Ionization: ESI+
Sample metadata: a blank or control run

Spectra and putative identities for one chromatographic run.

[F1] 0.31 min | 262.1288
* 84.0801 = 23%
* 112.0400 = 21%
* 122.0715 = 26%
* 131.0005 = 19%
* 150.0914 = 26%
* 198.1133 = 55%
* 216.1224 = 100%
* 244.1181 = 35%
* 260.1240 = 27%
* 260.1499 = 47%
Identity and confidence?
Composition C11H20NO6+; not identified further. Confidence 0.99.
Chance of each structure for C11H21NO7 [M+H-H2O]+: CC(C)C(NCC(=O)C(O)C(O)C(O)CO)C(=O)O 0.14; N-(1-deoxy-fructopyranos-1-yl)-valine betaine, CC(C)C(NCC1(O)OCC(O)C(O)C1O)C(=O)O 0.08; N-(1-Deoxy-1-fructosyl)valine, CC(C)C(NCC1(O)OC(CO)C(O)C1O)C(=O)O 0.07; something else 0.71
Peak assignments: 244.1181 = C11H18NO5+ (H2O lost); 216.1224 = C10H18NO4+ (CH2O2 lost); 198.1133 = C10H16NO3+ (CH2O2 + H2O lost); 150.0914 = C9H12NO+; 112.0400 = C5H6NO2+; 84.0801 = C5H10N+

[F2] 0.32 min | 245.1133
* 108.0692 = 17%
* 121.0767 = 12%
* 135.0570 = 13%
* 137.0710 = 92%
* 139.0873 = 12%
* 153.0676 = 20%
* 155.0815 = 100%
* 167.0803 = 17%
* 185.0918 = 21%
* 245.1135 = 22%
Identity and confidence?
Likely formula C10H16N2O5 ([M+H]+, ion C10H17N2O5+). Confidence 0.94.
Peak assignments: 245.1135 = C10H17N2O5+ precursor; 185.0918 = C8H13N2O3+ (C2H4O2 lost); 167.0803 = C8H11N2O2+ (C2H6O3 lost); 155.0815 = C7H11N2O2+ (C3H6O3 lost); 139.0873 = C7H11N2O+; 137.0710 = C7H9N2O+; 121.0767 = C7H9N2+

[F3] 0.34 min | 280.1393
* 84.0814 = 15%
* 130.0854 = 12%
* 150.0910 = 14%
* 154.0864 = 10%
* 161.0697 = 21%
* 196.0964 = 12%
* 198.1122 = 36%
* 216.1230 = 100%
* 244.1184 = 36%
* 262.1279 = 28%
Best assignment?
Level 3: related to the [M+H]+ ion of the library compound, CC(C)(C)C(N)C(=O)OCC(=O)C(O)C(O)C(O)CO, with -CH2 (-14.0157 Da). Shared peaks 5, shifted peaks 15. That gives C11H21NO7 ([M+H]+). Treat the relationship as a lead only.
Peak assignments: 262.1279 = C11H20NO6+ (H2O lost); 244.1184 = C11H18NO5+ (2 H2O lost); 216.1230 = C10H18NO4+ (CH2O2 + H2O lost); 198.1122 = C10H16NO3+ (CH6O4 lost); 196.0964 = C10H14NO3+ (CH8O4 lost); 154.0864 = C8H12NO2+; 150.0910 = C9H12NO+; 130.0854 = C6H12NO2+; 84.0814 = C5H10N+

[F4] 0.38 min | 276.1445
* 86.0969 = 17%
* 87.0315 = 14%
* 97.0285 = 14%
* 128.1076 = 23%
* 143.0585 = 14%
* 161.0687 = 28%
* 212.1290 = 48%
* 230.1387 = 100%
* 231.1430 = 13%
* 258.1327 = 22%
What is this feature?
Composition C12H22NO6+; not identified further. Confidence 1.00.
Peak assignments: 258.1327 = C12H20NO5+ (H2O lost); 230.1387 = C11H20NO4+ (CH2O2 lost); 212.1290 = C11H18NO3+ (CH2O2 + H2O lost); 128.1076 = C7H14NO+; 97.0285 = C5H5O2+; 86.0969 = C5H12N+

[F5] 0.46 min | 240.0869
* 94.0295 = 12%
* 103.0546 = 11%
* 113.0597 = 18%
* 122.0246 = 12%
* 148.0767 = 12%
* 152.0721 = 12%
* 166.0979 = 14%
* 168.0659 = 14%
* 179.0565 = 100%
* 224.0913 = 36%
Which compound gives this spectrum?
Ion formula probably C11H14NO5+. Confidence 0.65.
Peak assignments: 168.0659 = C8H10NO3+ (C3H4O2 lost); 148.0767 = C9H10NO+ (C2H4O4 lost); 122.0246 = C6H4NO2+; 113.0597 = C6H9O2+; 103.0546 = C8H7+; 94.0295 = C5H4NO+

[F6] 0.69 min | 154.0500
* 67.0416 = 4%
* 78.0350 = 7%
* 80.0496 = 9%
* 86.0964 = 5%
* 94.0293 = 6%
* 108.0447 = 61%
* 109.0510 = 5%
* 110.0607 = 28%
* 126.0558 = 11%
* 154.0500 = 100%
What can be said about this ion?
Likely formula C7H7NO3 ([M+H]+, ion C7H8NO3+). Likely class: Pyridines and derivatives. Confidence 0.98.
Chance of each structure for C7H7NO3 [M+H]+: 1-Methyl-6-oxo-1,6-dihydropyridine-3-carboxylic acid, Cn1cc(C(=O)O)ccc1=O 0.18; something else 0.82
Peak assignments: 154.0500 = C7H8NO3+ precursor; 126.0558 = C6H8NO2+ (CO lost); 110.0607 = C6H8NO+ (CO2 lost); 108.0447 = C6H6NO+ (CH2O2 lost); 94.0293 = C5H4NO+ (C2H4O2 lost); 80.0496 = C5H6N+ (C2H2O3 lost); 78.0350 = C5H4N+ (C2H4O3 lost)

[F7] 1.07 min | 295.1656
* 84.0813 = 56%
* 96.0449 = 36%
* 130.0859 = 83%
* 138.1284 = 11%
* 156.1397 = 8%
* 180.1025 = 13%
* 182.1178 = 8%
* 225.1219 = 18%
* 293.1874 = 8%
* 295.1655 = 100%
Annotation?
Composition C15H23N2O4+; not identified further. Likely class: Carboxylic acids and derivatives. Confidence 0.92.
Peak assignments: 295.1655 = C15H23N2O4+ precursor; 225.1219 = C11H17N2O3+ (C4H6O lost); 182.1178 = C10H16NO2+; 180.1025 = C10H14NO2+; 156.1397 = C9H18NO+; 138.1284 = C9H16N+; 130.0859 = C6H12NO2+; 96.0449 = C5H6NO+; 84.0813 = C5H10N+

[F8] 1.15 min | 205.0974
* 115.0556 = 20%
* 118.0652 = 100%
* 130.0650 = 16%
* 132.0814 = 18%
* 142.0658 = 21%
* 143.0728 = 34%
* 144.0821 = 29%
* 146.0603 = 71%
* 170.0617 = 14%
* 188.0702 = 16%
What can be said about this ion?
C11H12N2O2, seen as [M+H]+. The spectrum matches Tryptophan, NC(Cc1c[nH]c2ccccc12)C(=O)O (MSI level 2).
Peak assignments: 188.0702 = C11H10NO2+ (NH3 lost); 146.0603 = C9H8NO+ (C2H5NO lost); 144.0821 = C10H10N+ (CH3NO2 lost); 142.0658 = C10H8N+ (CH5NO2 lost); 132.0814 = C9H10N+ from *Cc1c[nH]c2ccccc12; 130.0650 = C9H8N+ indolylmethyl (quinolinium); 118.0652 = C8H8N+ from *c1c[nH]c2ccccc12
